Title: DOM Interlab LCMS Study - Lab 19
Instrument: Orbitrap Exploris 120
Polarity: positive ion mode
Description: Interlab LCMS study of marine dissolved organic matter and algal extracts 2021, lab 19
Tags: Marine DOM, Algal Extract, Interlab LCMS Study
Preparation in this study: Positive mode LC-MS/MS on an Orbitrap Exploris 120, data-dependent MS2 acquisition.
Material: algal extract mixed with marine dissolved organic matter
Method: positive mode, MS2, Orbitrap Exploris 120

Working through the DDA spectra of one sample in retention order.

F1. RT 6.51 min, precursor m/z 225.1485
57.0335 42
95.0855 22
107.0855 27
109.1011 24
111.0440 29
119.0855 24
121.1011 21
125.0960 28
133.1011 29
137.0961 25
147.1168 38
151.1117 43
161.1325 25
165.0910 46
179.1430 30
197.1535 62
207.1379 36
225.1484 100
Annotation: Ion formula C13H21O3+; adduct and structure open.
Structure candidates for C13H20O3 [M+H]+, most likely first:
  Methyl jasmonate, CCC=CCC1C(=O)CCC1CC(=O)OC, p=19%
  not listed, p=81%
Fragment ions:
  m/z 225.1484 C13H21O3+ precursor
  m/z 207.1379 C13H19O2+ (loss of H2O)
  m/z 197.1535 C12H21O2+ (loss of CO)
  m/z 179.1430 C12H19O+ (loss of CH2O2)
  m/z 165.0910 C10H13O2+ (loss of C3H8O)
  m/z 161.1325 C12H17+ (loss of CH2O2 + H2O)
  m/z 151.1117 C10H15O+ (loss of C3H6O2)
  m/z 147.1168 C11H15+ (loss of C2H6O3)
  m/z 133.1011 C10H13+ (loss of C3H8O3)
  m/z 125.0960 C8H13O+ (loss of C5H8O2)
  m/z 119.0855 C9H11+ (loss of C4H10O3)
  m/z 111.0440 C6H7O2+ (loss of C7H14O)
  m/z 109.1011 C8H13+ (loss of C5H8O3)
  m/z 107.0855 C8H11+ (loss of C5H10O3)
  m/z 95.0855 C7H11+ (loss of C6H10O3)
  m/z 57.0335 C3H5O+ (loss of C10H16O2)

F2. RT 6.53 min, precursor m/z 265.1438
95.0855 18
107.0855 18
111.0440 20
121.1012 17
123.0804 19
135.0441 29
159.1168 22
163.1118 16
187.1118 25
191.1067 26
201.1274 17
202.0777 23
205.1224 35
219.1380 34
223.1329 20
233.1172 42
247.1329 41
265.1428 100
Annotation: Ion formula C15H21O4+; adduct and structure open.
Fragment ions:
  m/z 265.1428 C15H21O4+ precursor
  m/z 247.1329 C15H19O3+ (loss of H2O)
  m/z 233.1172 C14H17O3+ (loss of CH4O)
  m/z 223.1329 C13H19O3+ (loss of C2H2O)
  m/z 219.1380 C14H19O2+ (loss of CH2O2)
  m/z 205.1224 C13H17O2+ (loss of C2H4O2)
  m/z 201.1274 C14H17O+ (loss of CH2O2 + H2O)
  m/z 191.1067 C12H15O2+ (loss of C3H6O2)
  m/z 187.1118 C13H15O+ (loss of C2H6O3)
  m/z 163.1118 C11H15O+ (loss of C4H6O3)
  m/z 159.1168 C12H15+ (loss of C3H6O4)
  m/z 135.0441 C8H7O2+ (loss of C7H14O2)
  m/z 111.0440 C6H7O2+ (loss of C9H14O2)
  m/z 107.0855 C8H11+ (loss of C7H10O4)
  m/z 95.0855 C7H11+ (loss of C8H10O4)

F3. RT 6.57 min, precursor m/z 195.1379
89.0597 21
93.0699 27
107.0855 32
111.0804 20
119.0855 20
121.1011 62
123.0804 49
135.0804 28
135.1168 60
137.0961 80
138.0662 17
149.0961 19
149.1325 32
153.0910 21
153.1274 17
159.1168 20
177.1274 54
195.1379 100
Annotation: Ion formula C12H19O2+; adduct and structure open.
Fragment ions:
  m/z 195.1379 C12H19O2+ precursor
  m/z 177.1274 C12H17O+ (loss of H2O)
  m/z 159.1168 C12H15+ (loss of 2 H2O)
  m/z 153.1274 C10H17O+ (loss of C2H2O)
  m/z 153.0910 C9H13O2+ (loss of C3H6)
  m/z 149.1325 C11H17+ (loss of CH2O2)
  m/z 149.0961 C10H13O+ (loss of C2H6O)
  m/z 135.1168 C10H15+ (loss of C2H4O2)
  m/z 135.0804 C9H11O+ (loss of C3H8O)
  m/z 119.0855 C9H11+ (loss of C3H8O2)
  m/z 111.0804 C7H11O+ (loss of C5H8O)
  m/z 107.0855 C8H11+ (loss of C4H8O2)
  m/z 93.0699 C7H9+ (loss of C5H10O2)

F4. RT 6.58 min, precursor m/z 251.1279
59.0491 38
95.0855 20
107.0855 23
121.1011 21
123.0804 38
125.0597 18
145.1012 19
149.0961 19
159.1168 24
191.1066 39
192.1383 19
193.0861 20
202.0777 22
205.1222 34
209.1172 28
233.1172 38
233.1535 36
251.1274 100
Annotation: Ion formula C14H19O4+; adduct and structure open.
Fragment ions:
  m/z 251.1274 C14H19O4+ precursor
  m/z 233.1172 C14H17O3+ (loss of H2O)
  m/z 209.1172 C12H17O3+ (loss of C2H2O)
  m/z 205.1222 C13H17O2+ (loss of CH2O2)
  m/z 193.0861 C11H13O3+ (loss of C3H6O)
  m/z 191.1066 C12H15O2+ (loss of C2H4O2)
  m/z 159.1168 C12H15+ (loss of C2H4O4)
  m/z 149.0961 C10H13O+ (loss of C4H6O3)
  m/z 145.1012 C11H13+ (loss of C3H6O4)
  m/z 125.0597 C7H9O2+ (loss of C7H10O2)
  m/z 107.0855 C8H11+ (loss of C6H8O4)
  m/z 95.0855 C7H11+ (loss of C7H8O4)
  m/z 59.0491 C3H7O+ (loss of C11H12O3)

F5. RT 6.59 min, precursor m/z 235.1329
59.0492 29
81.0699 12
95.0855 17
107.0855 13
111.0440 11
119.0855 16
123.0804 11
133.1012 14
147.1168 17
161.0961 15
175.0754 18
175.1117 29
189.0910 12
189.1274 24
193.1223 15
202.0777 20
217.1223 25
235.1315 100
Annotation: Ion formula C14H19O3+; adduct and structure open.
Fragment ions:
  m/z 235.1315 C14H19O3+ precursor
  m/z 217.1223 C14H17O2+ (loss of H2O)
  m/z 193.1223 C12H17O2+ (loss of C2H2O)
  m/z 189.1274 C13H17O+ (loss of CH2O2)
  m/z 189.0910 C12H13O2+ (loss of C2H6O)
  m/z 175.1117 C12H15O+ (loss of C2H4O2)
  m/z 175.0754 C11H11O2+ (loss of C3H8O)
  m/z 161.0961 C11H13O+ (loss of C3H6O2)
  m/z 147.1168 C11H15+ (loss of C3H4O3)
  m/z 133.1012 C10H13+ (loss of C4H6O3)
  m/z 119.0855 C9H11+ (loss of C5H8O3)
  m/z 111.0440 C6H7O2+ (loss of C8H12O)
  m/z 107.0855 C8H11+ (loss of C6H8O3)
  m/z 95.0855 C7H11+ (loss of C7H8O3)
  m/z 81.0699 C6H9+ (loss of C8H10O3)
  m/z 59.0492 C3H7O+ (loss of C11H12O2)

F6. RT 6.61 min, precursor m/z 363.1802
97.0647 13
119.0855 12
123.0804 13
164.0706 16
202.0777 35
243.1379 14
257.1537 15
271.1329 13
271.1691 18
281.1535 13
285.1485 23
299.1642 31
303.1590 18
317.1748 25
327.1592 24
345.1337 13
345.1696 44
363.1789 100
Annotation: C20H27O6+; most likely C20H26O6 as [M+H]+. No structure assigned.
Fragment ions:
  m/z 363.1789 C20H27O6+ precursor
  m/z 345.1696 C20H25O5+ (loss of H2O)
  m/z 327.1592 C20H23O4+ (loss of 2 H2O)
  m/z 317.1748 C19H25O4+ (loss of CH2O2)
  m/z 303.1590 C18H23O4+ (loss of C2H4O2)
  m/z 299.1642 C19H23O3+ (loss of CH2O2 + H2O)
  m/z 285.1485 C18H21O3+ (loss of C2H6O3)
  m/z 281.1535 C19H21O2+ (loss of CH6O4)
  m/z 271.1691 C18H23O2+ (loss of C2H4O4)
  m/z 271.1329 C17H19O3+ (loss of C3H8O3)
  m/z 257.1537 C17H21O2+ (loss of C3H6O4)
  m/z 243.1379 C16H19O2+ (loss of C4H8O4)
  m/z 119.0855 C9H11+
  m/z 97.0647 C6H9O+

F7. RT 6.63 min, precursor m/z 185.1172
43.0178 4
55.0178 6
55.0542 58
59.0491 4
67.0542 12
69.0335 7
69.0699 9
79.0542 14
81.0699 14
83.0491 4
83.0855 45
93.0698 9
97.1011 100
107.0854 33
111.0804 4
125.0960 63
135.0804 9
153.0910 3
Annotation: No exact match. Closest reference: Azelaic acid, O=C(O)CCCCCCCC(=O)O ([M+H-H2O]+ 171.1016), shifted by +14.0157 (+CH2). (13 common, 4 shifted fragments) Ion formula C10H17O3+. Most simply one more CH2 (methylated form or homolog), position undetermined. The link is tentative.
Fragment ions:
  m/z 135.0804 C9H11O+ (loss of CH6O2)
  m/z 125.0960 C8H13O+ (loss of C2H4O2)
  m/z 111.0804 C7H11O+ (loss of C3H6O2)
  m/z 107.0854 C8H11+ (loss of C2H6O3)
  m/z 97.1011 C7H13+ (loss of C3H4O3)
  m/z 93.0698 C7H9+ (loss of C3H8O3)
  m/z 83.0855 C6H11+ (loss of C4H6O3)
  m/z 83.0491 C5H7O+ (loss of C5H10O2)
  m/z 81.0699 C6H9+ (loss of C4H8O3)
  m/z 79.0542 C6H7+ (loss of C4H10O3)
  m/z 69.0699 C5H9+ (loss of C5H8O3)
  m/z 69.0335 C4H5O+ (loss of C6H12O2)
  m/z 67.0542 C5H7+ (loss of C5H10O3)
  m/z 59.0491 C3H7O+ (loss of C7H10O2)
  m/z 55.0542 C4H7+ (loss of C6H10O3)
  m/z 55.0178 C3H3O+ (loss of C7H14O2)

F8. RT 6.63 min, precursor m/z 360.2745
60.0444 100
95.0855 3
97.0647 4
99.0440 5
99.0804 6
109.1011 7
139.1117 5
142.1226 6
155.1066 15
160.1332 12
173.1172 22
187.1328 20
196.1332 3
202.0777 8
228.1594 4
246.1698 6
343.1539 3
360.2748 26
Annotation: C19H38NO5+; most likely C19H37NO5 as [M+H]+. No structure assigned.
Fragment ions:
  m/z 360.2748 C19H38NO5+ precursor
  m/z 246.1698 C12H24NO4+ (loss of C7H14O)
  m/z 228.1594 C12H22NO3+ (loss of C7H16O2)
  m/z 187.1328 C10H19O3+ (loss of C9H19NO2)
  m/z 173.1172 C9H17O3+ (loss of C10H21NO2)
  m/z 160.1332 C8H18NO2+
  m/z 155.1066 C9H15O2+
  m/z 142.1226 C8H16NO+
  m/z 139.1117 C9H15O+
  m/z 109.1011 C8H13+
  m/z 99.0804 C6H11O+
  m/z 99.0440 C5H7O2+
  m/z 60.0444 C2H6NO+

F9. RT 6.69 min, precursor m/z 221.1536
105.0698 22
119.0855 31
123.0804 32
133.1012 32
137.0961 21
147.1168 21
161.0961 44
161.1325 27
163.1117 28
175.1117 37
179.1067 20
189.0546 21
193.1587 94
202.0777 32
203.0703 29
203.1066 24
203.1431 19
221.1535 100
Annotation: Ion formula C14H21O2+; adduct and structure open.
Fragment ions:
  m/z 221.1535 C14H21O2+ precursor
  m/z 203.1431 C14H19O+ (loss of H2O)
  m/z 193.1587 C13H21O+ (loss of CO)
  m/z 179.1067 C11H15O2+ (loss of C3H6)
  m/z 175.1117 C12H15O+ (loss of C2H6O)
  m/z 163.1117 C11H15O+ (loss of C3H6O)
  m/z 161.1325 C12H17+ (loss of C2H4O2)
  m/z 161.0961 C11H13O+ (loss of C3H8O)
  m/z 147.1168 C11H15+ (loss of C3H6O2)
  m/z 133.1012 C10H13+ (loss of C4H8O2)
  m/z 119.0855 C9H11+ (loss of C5H10O2)
  m/z 105.0698 C8H9+ (loss of C6H12O2)

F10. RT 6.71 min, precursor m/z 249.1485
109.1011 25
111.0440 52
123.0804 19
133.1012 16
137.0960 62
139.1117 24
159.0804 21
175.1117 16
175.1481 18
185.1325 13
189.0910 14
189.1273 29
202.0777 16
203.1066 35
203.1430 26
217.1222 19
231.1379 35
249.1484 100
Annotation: Ion formula C15H21O3+; adduct and structure open.
Fragment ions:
  m/z 249.1484 C15H21O3+ precursor
  m/z 231.1379 C15H19O2+ (loss of H2O)
  m/z 217.1222 C14H17O2+ (loss of CH4O)
  m/z 203.1430 C14H19O+ (loss of CH2O2)
  m/z 203.1066 C13H15O2+ (loss of C2H6O)
  m/z 189.1273 C13H17O+ (loss of C2H4O2)
  m/z 189.0910 C12H13O2+ (loss of C3H8O)
  m/z 185.1325 C14H17+ (loss of CH2O2 + H2O)
  m/z 175.1481 C13H19+ (loss of C2H2O3)
  m/z 175.1117 C12H15O+ (loss of C3H6O2)
  m/z 159.0804 C11H11O+ (loss of C4H10O2)
  m/z 139.1117 C9H15O+ (loss of C6H6O2)
  m/z 133.1012 C10H13+ (loss of C5H8O3)
  m/z 111.0440 C6H7O2+ (loss of C9H14O)
  m/z 109.1011 C8H13+ (loss of C7H8O3)

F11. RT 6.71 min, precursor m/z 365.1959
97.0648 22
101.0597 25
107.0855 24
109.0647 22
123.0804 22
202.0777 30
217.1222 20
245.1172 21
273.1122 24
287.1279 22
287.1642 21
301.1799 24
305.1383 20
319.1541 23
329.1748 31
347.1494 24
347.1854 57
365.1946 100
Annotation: C20H29O6+; most likely C20H28O6 as [M+H]+. No structure assigned.
Fragment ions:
  m/z 365.1946 C20H29O6+ precursor
  m/z 347.1854 C20H27O5+ (loss of H2O)
  m/z 329.1748 C20H25O4+ (loss of 2 H2O)
  m/z 319.1541 C18H23O5+ (loss of C2H6O)
  m/z 305.1383 C17H21O5+ (loss of C3H8O)
  m/z 301.1799 C19H25O3+ (loss of CH2O2 + H2O)
  m/z 287.1642 C18H23O3+ (loss of C2H6O3)
  m/z 287.1279 C17H19O4+ (loss of C3H10O2)
  m/z 245.1172 C15H17O3+ (loss of C5H12O3)
  m/z 217.1222 C14H17O2+ (loss of C6H12O4)
  m/z 109.0647 C7H9O+
  m/z 107.0855 C8H11+
  m/z 101.0597 C5H9O2+
  m/z 97.0648 C6H9O+

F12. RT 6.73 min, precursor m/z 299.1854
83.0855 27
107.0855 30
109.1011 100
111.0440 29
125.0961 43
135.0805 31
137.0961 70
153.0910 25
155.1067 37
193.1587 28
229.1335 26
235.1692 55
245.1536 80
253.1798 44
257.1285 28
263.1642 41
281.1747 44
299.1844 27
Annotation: Ion formula C16H27O5+; adduct and structure open.
Fragment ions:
  m/z 299.1844 C16H27O5+ precursor
  m/z 281.1747 C16H25O4+ (loss of H2O)
  m/z 263.1642 C16H23O3+ (loss of 2 H2O)
  m/z 253.1798 C15H25O3+ (loss of CH2O2)
  m/z 245.1536 C16H21O2+ (loss of 3 H2O)
  m/z 235.1692 C15H23O2+ (loss of CH2O2 + H2O)
  m/z 193.1587 C13H21O+ (loss of C3H6O4)
  m/z 155.1067 C9H15O2+ (loss of C7H12O3)
  m/z 153.0910 C9H13O2+ (loss of C7H14O3)
  m/z 135.0805 C9H11O+ (loss of C7H16O4)
  m/z 125.0961 C8H13O+ (loss of C8H14O4)
  m/z 111.0440 C6H7O2+ (loss of C10H20O3)
  m/z 109.1011 C8H13+ (loss of C8H14O5)
  m/z 107.0855 C8H11+ (loss of C8H16O5)
  m/z 83.0855 C6H11+
